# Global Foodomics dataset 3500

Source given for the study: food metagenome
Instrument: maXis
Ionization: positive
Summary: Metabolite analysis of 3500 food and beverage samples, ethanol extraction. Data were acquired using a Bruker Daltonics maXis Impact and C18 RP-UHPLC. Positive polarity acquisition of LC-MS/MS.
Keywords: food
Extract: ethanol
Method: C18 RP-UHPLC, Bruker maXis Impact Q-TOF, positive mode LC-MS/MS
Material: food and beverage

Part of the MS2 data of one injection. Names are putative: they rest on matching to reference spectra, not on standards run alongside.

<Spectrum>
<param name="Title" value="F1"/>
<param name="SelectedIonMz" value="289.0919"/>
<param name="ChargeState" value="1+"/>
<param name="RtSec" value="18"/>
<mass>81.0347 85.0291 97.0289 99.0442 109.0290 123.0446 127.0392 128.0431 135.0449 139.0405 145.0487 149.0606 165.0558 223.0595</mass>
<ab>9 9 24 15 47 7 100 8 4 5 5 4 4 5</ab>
<ion>"" "C4H5O2+" "C5H5O2+" "C5H7O2+" "C6H5O2+" "C7H7O2+" "C6H7O3+" "" "C8H7O2+" "" "" "" "C9H9O3+" "C11H11O5+"</ion>
</Spectrum>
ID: The ion is C12H17O8+.

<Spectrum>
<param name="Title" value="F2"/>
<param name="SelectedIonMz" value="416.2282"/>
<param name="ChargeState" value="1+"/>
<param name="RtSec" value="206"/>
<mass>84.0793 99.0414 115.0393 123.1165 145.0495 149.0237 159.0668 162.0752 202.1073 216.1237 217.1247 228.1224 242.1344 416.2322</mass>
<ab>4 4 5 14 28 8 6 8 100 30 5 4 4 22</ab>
<ion>"" "" "C5H7O3+" "C9H15+" "C6H9O4+" "C8H5O3+" "" "" "C9H16NO4+" "C10H18NO4+" "" "" "" "precursor"</ion>
</Spectrum>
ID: Likely formula C20H33NO8 ([M+H]+, ion C20H34NO8+).
Structure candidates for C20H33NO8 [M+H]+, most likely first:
  COC(=O)CCC(=O)OC1CC(C)(C)N(CCOC(=O)CCC(=O)O)C(C)(C)C1 (in silico) 0.21
  none of these 0.79

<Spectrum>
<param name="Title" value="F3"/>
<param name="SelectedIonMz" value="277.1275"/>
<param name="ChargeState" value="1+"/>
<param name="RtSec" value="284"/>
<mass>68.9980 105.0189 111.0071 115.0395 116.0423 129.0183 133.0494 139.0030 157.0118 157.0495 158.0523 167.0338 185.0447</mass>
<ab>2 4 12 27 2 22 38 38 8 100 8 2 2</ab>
<ion>"C3HO2+" "C3H5O4+" "C5H3O3+" "C5H7O3+" "" "C5H5O4+" "C5H9O4+" "" "" "C7H9O4+" "" "" ""</ion>
</Spectrum>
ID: Triethyl citrate, C12H20O7, [M+H]+, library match (level 2). SMILES CCOC(=O)CC(O)(CC(=O)OCC)C(=O)OCC. Compound class: Carboxylic acids and derivatives.

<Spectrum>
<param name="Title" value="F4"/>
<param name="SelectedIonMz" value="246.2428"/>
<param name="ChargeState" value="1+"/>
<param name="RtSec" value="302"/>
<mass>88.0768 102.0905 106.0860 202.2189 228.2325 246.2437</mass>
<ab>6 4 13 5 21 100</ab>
<ion>"" "" "" "" "C14H30NO+" "precursor"</ion>
</Spectrum>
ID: The ion is C14H32NO2+. Class: Fatty Acyls.

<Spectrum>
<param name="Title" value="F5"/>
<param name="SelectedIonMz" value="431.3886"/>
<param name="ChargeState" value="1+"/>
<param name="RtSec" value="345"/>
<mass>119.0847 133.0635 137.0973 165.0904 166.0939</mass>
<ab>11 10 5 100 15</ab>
<ion>"C9H11+" "" "" "C10H13O2+" ""</ion>
</Spectrum>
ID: Likely formula C29H50O2 ([M+H]+, ion C29H51O2+). Class: Prenol lipids.
Structure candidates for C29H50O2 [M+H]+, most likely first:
  alpha-Tocopherol, Cc1c(C)c2c(c(C)c1O)CCC(C)(CCCC(C)CCCC(C)CCCC(C)C)O2 0.30
  COc1cc2c(c(C)c1C)OC(C)(CCCC(C)CCCC(C)CCCC(C)C)CC2 0.09
  2-hexadecyl-2,5,7,8-tetramethyl-3,4-dihydrochromen-6-ol, CCCCCCCCCCCCCCCCC1(C)CCc2c(C)c(O)c(C)c(C)c2O1 0.08
  Cc1c(C)c2c(c(C)c1O)CC(CCCC(C)CCCC(C)CCCC(C)C)C(C)O2 0.06
  Cc1c(C)c2c(c(C)c1O)CCC(C)(CC(C)(C)CC(C)CC(C)(C)CCC(C)C)O2 0.05
  none of these 0.42

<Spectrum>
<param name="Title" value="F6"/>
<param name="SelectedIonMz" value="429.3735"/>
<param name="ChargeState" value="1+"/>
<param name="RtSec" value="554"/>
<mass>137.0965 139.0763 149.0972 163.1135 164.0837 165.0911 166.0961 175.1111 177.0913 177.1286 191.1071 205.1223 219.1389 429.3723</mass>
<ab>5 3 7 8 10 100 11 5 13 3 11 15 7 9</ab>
<ion>"C9H13O+" "" "C10H13O+" "" "" "C10H13O2+" "" "C12H15O+" "C11H13O2+" "" "C12H15O2+" "C13H17O2+" "C14H19O2+" "precursor"</ion>
</Spectrum>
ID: The ion is C29H49O2+. Class: Prenol lipids.
Structure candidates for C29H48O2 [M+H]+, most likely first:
  Cc1c(C)c2c(c(C)c1O)CCC(C)(C=CCC(C)CCCC(C)CCCC(C)C)O2 0.26
  none of these 0.74

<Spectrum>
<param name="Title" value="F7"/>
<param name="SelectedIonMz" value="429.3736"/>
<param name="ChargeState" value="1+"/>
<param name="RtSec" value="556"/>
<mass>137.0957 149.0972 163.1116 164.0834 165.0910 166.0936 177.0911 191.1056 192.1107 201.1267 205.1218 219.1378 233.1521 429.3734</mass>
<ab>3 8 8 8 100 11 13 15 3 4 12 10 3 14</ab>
<ion>"" "C10H13O+" "C11H15O+" "" "C10H13O2+" "" "C11H13O2+" "" "" "" "C13H17O2+" "C14H19O2+" "" "precursor"</ion>
</Spectrum>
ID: The ion is C29H49O2+.
Structure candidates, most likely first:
  Cc1c(C)c2c(c(C)c1O)C=CC(C)(CCCC(C)CCCC(C)CCCC(C)C)O2 as [M+H]+ 0.12
  Tocopherylquinone, CC1=C(C)C(=O)C(CCC(C)(O)CCCC(C)CCCC(C)CCCC(C)C)=C(C)C1=O as [M+H-H2O]+ 0.09
  Cc1c(C)c2c(c(C)c1O)CCC(C)(CCCC(C)CCCC(C)CCCC(C)(C)O)O2 as [M+H-H2O]+ 0.04
  13-hydroxy-alpha-tocopherol, Cc1c(C)c2c(c(C)c1O)CCC(C)(CCCC(C)CCCC(C)CCCC(C)CO)O2 as [M+H-H2O]+ 0.03
  none of these 0.72

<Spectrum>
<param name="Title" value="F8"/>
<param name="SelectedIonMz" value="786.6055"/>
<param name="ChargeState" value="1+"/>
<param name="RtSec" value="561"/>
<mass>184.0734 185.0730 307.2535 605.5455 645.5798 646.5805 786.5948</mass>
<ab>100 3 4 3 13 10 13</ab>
<ion>"C5H15NO4P+" "" "" "" "C42H77O4+" "C41H76NO4+" "precursor"</ion>
</Spectrum>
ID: The ion is best explained as C44H85NO8P+.

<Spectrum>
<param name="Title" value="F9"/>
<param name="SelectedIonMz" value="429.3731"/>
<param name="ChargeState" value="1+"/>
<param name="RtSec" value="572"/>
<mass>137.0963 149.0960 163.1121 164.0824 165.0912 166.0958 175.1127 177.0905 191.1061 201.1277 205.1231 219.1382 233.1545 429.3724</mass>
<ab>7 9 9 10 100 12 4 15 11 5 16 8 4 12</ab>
<ion>"C9H13O+" "C10H13O+" "C11H15O+" "C10H12O2+•" "C10H13O2+" "" "" "C11H13O2+" "C12H15O2+" "C14H17O+" "C13H17O2+" "C14H19O2+" "C15H21O2+" "precursor"</ion>
</Spectrum>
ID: The ion is C29H49O2+. Class: Prenol lipids.

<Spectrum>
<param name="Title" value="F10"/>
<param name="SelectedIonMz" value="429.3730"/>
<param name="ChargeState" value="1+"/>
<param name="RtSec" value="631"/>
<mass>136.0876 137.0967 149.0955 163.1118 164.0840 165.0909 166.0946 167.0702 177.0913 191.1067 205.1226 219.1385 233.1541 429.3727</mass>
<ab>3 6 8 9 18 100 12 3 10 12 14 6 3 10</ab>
<ion>"" "C9H13O+" "C10H13O+" "C11H15O+" "C10H12O2+•" "C10H13O2+" "" "" "C11H13O2+" "C12H15O2+" "C13H17O2+" "C14H19O2+" "" "precursor"</ion>
</Spectrum>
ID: Likely formula C29H48O2 ([M+H]+, ion C29H49O2+). Class: Prenol lipids.
Structure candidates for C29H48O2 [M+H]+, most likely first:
  C=C(C)CCCC(C)CCCC(C)CCCC1(C)CCc2c(C)c(O)c(C)c(C)c2O1 0.30
  C=C(C)C(CCC(C)CCCC(C)C)CCC1(C)CCc2c(C)c(O)c(C)c(C)c2O1 0.03
  none of these 0.67

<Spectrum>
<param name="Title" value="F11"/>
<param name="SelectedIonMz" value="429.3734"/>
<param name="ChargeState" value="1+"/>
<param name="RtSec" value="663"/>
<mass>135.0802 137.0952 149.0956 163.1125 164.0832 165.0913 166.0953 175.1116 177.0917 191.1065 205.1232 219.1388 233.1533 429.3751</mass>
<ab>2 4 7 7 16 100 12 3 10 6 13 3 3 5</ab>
<ion>"" "" "C10H13O+" "C11H15O+" "C10H12O2+•" "C10H13O2+" "" "" "C11H13O2+" "C12H15O2+" "C13H17O2+" "" "" "precursor"</ion>
</Spectrum>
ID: Likely formula C29H48O2 ([M+H]+, ion C29H49O2+). Class: Prenol lipids.
Structure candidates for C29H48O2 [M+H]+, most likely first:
  Cc1c(C)c2c(c(C)c1O)CCC(C)(C=CCC(C)CCCC(C)CCCC(C)C)O2 0.19
  Cc1c(C)c2c(c(C)c1O)CCC(C)(CCCC(C)CCCC(C)CCC1CC1C)O2 0.05
  C=C(C)C(CCC(C)CCCC(C)C)CCC1(C)CCc2c(C)c(O)c(C)c(C)c2O1 0.04
  CCCCCCCCCCCCCC=CCC1(C)CCc2c(C)c(O)c(C)c(C)c2O1 0.03
  none of these 0.69

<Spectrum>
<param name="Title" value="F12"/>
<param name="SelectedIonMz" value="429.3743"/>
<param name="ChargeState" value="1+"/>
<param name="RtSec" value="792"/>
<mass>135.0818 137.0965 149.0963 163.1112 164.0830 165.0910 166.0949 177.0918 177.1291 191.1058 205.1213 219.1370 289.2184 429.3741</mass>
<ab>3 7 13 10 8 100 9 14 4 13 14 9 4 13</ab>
<ion>"" "C9H13O+" "C10H13O+" "C11H15O+" "" "C10H13O2+" "" "C11H13O2+" "" "C12H15O2+" "" "C14H19O2+" "" "precursor"</ion>
</Spectrum>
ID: The ion is C29H49O2+.
Structure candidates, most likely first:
  Cc1c(C)c2c(c(C)c1O)C=CC(C)(CCCC(C)CCCC(C)CCCC(C)C)O2 as [M+H]+ 0.12
  Tocopherylquinone, CC1=C(C)C(=O)C(CCC(C)(O)CCCC(C)CCCC(C)CCCC(C)C)=C(C)C1=O as [M+H-H2O]+ 0.09
  Cc1c(C)c2c(c(C)c1O)CCC(C)(CCCC(C)CCCC(C)CCCC(C)(C)O)O2 as [M+H-H2O]+ 0.04
  13-hydroxy-alpha-tocopherol, Cc1c(C)c2c(c(C)c1O)CCC(C)(CCCC(C)CCCC(C)CCCC(C)CO)O2 as [M+H-H2O]+ 0.03
  none of these 0.72

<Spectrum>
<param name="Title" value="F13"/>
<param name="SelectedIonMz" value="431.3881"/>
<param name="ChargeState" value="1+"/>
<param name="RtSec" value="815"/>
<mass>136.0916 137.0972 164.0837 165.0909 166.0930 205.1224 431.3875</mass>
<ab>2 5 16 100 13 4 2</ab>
<ion>"" "C9H13O+" "C10H12O2+•" "C10H13O2+" "" "C13H17O2+" "precursor"</ion>
</Spectrum>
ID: alpha-Tocopherol, Cc1c(C)c2c(c(C)c1O)CCC(C)(CCCC(C)CCCC(C)CCCC(C)C)O2 or a close isomer (C29H50O2, [M+H]+). Class: Prenol lipids.

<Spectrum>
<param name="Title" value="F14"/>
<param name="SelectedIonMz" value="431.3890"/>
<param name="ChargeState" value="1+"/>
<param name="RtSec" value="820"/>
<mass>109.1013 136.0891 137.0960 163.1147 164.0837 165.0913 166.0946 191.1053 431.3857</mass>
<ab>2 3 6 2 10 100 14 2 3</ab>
<ion>"" "" "C9H13O+" "" "C10H12O2+•" "C10H13O2+" "" "" "precursor"</ion>
</Spectrum>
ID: alpha-Tocopherol, Cc1c(C)c2c(c(C)c1O)CCC(C)(CCCC(C)CCCC(C)CCCC(C)C)O2 or a close isomer (C29H50O2, [M+H]+). Class: Prenol lipids.
